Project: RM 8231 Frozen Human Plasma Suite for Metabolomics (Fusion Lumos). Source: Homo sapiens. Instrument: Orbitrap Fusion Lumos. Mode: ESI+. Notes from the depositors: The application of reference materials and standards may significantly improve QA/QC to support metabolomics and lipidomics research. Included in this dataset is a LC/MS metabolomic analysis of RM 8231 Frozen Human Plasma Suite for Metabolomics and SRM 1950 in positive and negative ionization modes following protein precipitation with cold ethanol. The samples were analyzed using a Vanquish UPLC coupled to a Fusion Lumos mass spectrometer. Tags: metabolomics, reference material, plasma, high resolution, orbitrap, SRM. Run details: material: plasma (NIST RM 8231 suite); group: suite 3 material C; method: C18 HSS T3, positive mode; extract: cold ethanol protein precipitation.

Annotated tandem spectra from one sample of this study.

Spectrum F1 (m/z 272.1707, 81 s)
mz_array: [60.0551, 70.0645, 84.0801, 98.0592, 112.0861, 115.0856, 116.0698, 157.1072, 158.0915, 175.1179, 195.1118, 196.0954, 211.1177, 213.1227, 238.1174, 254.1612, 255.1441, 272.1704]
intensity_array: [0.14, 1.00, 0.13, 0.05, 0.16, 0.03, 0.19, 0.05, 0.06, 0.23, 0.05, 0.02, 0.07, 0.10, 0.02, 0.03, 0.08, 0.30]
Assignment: C11H22N5O3+; most likely C11H21N5O3 as [M+H]+. No structure assigned. Likely class: Carboxylic acids and derivatives.
Peak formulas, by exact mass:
  m/z 272.1704 precursor
  m/z 255.1441 C11H19N4O3+
  m/z 213.1227 C10H17N2O3+
  m/z 211.1177 C9H15N4O2+
  m/z 195.1118 C10H15N2O2+
  m/z 175.1179 C6H15N4O2+
  m/z 158.0915 C6H12N3O2+
  m/z 157.1072 C6H13N4O+
  m/z 116.0698 C5H10NO2+
  m/z 112.0861 C5H10N3+
  m/z 98.0592 C5H8NO+
  m/z 84.0801 C5H10N+
  m/z 70.0645 C4H8N+
Ranked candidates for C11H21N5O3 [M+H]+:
  NC(N)=NCCCC(N)C(=O)N1CCCC1C(=O)O, p=40%
  Prolylarginine, N=C(N)NCCCC(NC(=O)C1CCCN1)C(=O)O, p=7%
  something else, p=53%

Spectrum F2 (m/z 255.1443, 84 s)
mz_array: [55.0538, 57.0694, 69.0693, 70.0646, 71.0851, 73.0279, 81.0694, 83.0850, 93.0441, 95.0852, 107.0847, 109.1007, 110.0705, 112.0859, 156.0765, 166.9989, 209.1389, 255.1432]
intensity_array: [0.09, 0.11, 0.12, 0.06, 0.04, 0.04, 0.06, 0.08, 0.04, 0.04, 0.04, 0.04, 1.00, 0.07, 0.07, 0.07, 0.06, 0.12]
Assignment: C11H19N4O3+; most likely C11H18N4O3 as [M+H]+. No structure assigned. Likely class: Carboxylic acids and derivatives.
Peak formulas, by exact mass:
  m/z 255.1432 precursor
  m/z 209.1389 C10H17N4O+
  m/z 156.0765 C6H10N3O2+
  m/z 112.0859 C5H10N3+
  m/z 110.0705 C5H8N3+
  m/z 109.1007 C8H13+
  m/z 107.0847 C8H11+
  m/z 95.0852 C7H11+
  m/z 93.0441 C5H5N2+
  m/z 83.0850 C6H11+
  m/z 81.0694 C6H9+
  m/z 73.0279 C3H5O2+
  m/z 71.0851 C5H11+
  m/z 70.0646 C4H8N+
  m/z 69.0693 C5H9+
  m/z 57.0694 C4H9+
  m/z 55.0538 C4H7+

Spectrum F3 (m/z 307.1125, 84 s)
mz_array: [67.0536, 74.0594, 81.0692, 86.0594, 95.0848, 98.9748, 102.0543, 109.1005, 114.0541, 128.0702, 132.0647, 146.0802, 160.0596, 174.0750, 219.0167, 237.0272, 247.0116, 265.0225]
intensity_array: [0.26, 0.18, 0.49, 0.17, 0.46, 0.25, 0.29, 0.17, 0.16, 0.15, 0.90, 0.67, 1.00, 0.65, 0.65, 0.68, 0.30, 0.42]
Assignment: C11H19N2O8+; most likely C11H18N2O8 as [M+H]+. No structure assigned. Likely class: Carboxylic acids and derivatives.
Peak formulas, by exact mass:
  m/z 174.0750 C7H12NO4+
  m/z 160.0596 C6H10NO4+
  m/z 146.0802 C6H12NO3+
  m/z 132.0647 C5H10NO3+
  m/z 128.0702 C6H10NO2+
  m/z 114.0541 C5H8NO2+
  m/z 109.1005 C8H13+
  m/z 102.0543 C4H8NO2+
  m/z 95.0848 C7H11+
  m/z 86.0594 C4H8NO+
  m/z 81.0692 C6H9+
  m/z 74.0594 C3H8NO+
  m/z 67.0536 C5H7+
